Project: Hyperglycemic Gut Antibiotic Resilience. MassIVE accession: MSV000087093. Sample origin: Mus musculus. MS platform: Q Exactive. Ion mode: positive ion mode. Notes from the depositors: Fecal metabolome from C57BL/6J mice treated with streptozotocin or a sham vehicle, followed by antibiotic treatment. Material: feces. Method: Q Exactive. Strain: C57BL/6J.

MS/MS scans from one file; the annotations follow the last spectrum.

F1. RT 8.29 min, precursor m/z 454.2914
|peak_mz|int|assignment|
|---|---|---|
|55.054|3|C4H7+|
|57.034|5|C3H5O+|
|57.070|21|C4H9+|
|62.060|24|C2H8NO+|
|67.054|3|C5H7+|
|69.070|4|C5H9+|
|71.085|15|C5H11+|
|81.069|8|C6H9+|
|83.085|5|C6H11+|
|85.101|9|C6H13+|
|95.085|8|C7H11+|
|97.101|3|C7H13+|
|98.984|4|H4O4P+|
|109.101|5|C8H13+|
|155.010|5||
|282.279|8|C18H36NO+|
|313.272|100||
|393.239|5|C19H38O6P+|
|436.279|5||
|454.292|7|C21H45NO7P+ precursor|
F2. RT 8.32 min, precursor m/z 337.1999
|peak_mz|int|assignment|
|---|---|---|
|55.018|5|C3H3O+|
|55.054|21|C4H7+|
|57.034|14|C3H5O+|
|57.070|20|C4H9+|
|67.054|16|C5H7+|
|69.033|17|C4H5O+|
|69.070|12|C5H9+|
|71.049|9|C4H7O+|
|73.028|7|C3H5O2+|
|79.054|25|C6H7+|
|81.033|5|C5H5O+|
|81.070|33|C6H9+|
|83.049|10|C5H7O+|
|83.085|6|C6H11+|
|85.028|7|C4H5O2+|
|85.065|29|C5H9O+|
|91.054|13|C7H7+|
|93.070|15|C7H9+|
|95.085|10|C7H11+|
|97.064|7|C6H9O+|
|99.044|6|C5H7O2+|
|99.080|8|C6H11O+|
|103.039|5|C4H7O3+|
|107.085|7|C8H11+|
|109.065|19|C7H9O+|
|111.044|5|C6H7O2+|
|111.080|36|C7H11O+|
|115.039|7|C5H7O3+|
|125.096|6|C8H13O+|
|127.075|21|C7H11O2+|
|133.101|32|C10H13+|
|135.080|6|C9H11O+|
|149.096|100|C10H13O+|
|153.090|19|C9H13O2+|
|171.101|27|C9H15O3+|
|189.112|10|C9H17O4+|
F3. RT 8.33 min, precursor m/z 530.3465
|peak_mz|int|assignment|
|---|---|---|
|55.054|2||
|57.034|3||
|57.070|7|C4H9+|
|69.033|3||
|69.070|5|C5H9+|
|79.054|5|C6H7+|
|81.070|4|C6H9+|
|85.028|3||
|85.064|11|C5H9O+|
|91.054|16|C7H7+|
|93.069|2||
|105.070|3||
|107.085|2||
|109.065|3||
|111.080|6|C7H11O+|
|125.096|3||
|127.075|6|C7H11O2+|
|133.101|100|C10H13+|
|147.080|3||
|149.096|21|C10H13O+|
|153.090|7||
|171.101|17|C9H15O3+|
|189.112|20|C9H17O4+|
|337.200|4|C19H29O5+|
|485.287|5||
F4. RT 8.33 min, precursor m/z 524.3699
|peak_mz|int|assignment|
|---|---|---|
|57.070|4||
|60.081|15|C3H10N+|
|71.073|5||
|71.085|2||
|86.096|51|C5H12N+|
|98.984|3||
|104.107|100|C5H14NO+|
|124.999|27|C2H6O4P+|
|184.073|100|C5H15NO4P+|
|506.358|9||
|524.369|35|C26H55NO7P+ precursor|
F5. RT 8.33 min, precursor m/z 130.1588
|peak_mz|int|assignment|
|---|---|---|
|57.070|8|C4H9+|
|74.096|10|C4H12N+|
|86.096|2||
|87.004|2||
|88.112|54|C5H14N+|
|130.159|100|C8H20N+ precursor|
F6. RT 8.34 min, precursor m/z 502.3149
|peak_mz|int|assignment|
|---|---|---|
|55.054|4||
|57.034|4||
|57.070|10||
|67.054|3||
|69.033|5||
|69.070|6||
|71.049|2||
|73.028|2||
|79.054|6|C6H7+|
|81.070|7||
|83.049|3||
|83.085|3||
|85.028|4||
|85.064|11|C5H9O+|
|91.054|21|C7H7+|
|93.069|3||
|105.070|5|C8H9+|
|107.085|2||
|109.064|3|C7H9O+|
|111.080|10||
|127.075|6||
|133.101|100|C10H13+|
|147.080|4|C10H11O+|
|149.096|29|C10H13O+|
|153.091|6|C9H13O2+|
|171.101|15||
|189.112|14|C9H17O4+|
|337.200|2||
F7. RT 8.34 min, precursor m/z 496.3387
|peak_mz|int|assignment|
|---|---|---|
|57.070|4|C4H9+|
|60.081|15|C3H10N+|
|71.073|5||
|71.085|3||
|86.096|48|C5H12N+|
|98.984|6|H4O4P+|
|104.107|100|C5H14NO+|
|124.999|24|C2H6O4P+|
|155.010|3||
|184.073|88|C5H15NO4P+|
|478.327|8||
|496.338|35|C24H51NO7P+ precursor|
F8. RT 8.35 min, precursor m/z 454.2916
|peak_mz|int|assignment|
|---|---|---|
|55.054|2|C4H7+|
|57.034|5|C3H5O+|
|57.070|25|C4H9+|
|62.060|30|C2H8NO+|
|67.054|5|C5H7+|
|69.070|4|C5H9+|
|71.085|16|C5H11+|
|81.070|6|C6H9+|
|83.085|6|C6H11+|
|85.101|10|C6H13+|
|95.085|8|C7H11+|
|97.101|3|C7H13+|
|98.984|6|H4O4P+|
|109.101|3|C8H13+|
|155.010|4|C3H8O5P+|
|216.062|3||
|282.278|9||
|313.272|100||
|393.240|7|C19H38O6P+|
|436.281|5|C21H43NO6P+|
|454.295|5|C21H45NO7P+ precursor|

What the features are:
F1 (454.2914): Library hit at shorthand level: LPE 16:0 | C21H44NO7P | [M+H]+.
F2 (337.1999): Likely formula C19H28O5 ([M+H]+, ion C19H29O5+).
F3 (530.3465): Likely formula C31H44O6 ([M+NH4]+, ion C31H48NO6+). Confidence 0.90.
F4 (524.3699): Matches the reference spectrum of LPC 18:0: C26H55NO7P, ion [M]+.
F5 (130.1588): Ion formula C8H20N+; adduct and structure open.
F6 (502.3149): C29H40O6, [M+NH4]+: c1cc(C2OC(C(O)CO)C3OC(c4ccc(CCC)cc4)OC(CCC)C3O2)ccc1CCC or an isomer (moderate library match).
F7 (496.3387): LPC 16:0, C24H50NO7P, [M+H]+; lysophosphatidylcholine by its class-specific fragments.
F8 (454.2916): C21H44NO7P, seen as [M+H]+: LPE 16:0. Branching and the place of the chain on the backbone are not determined.
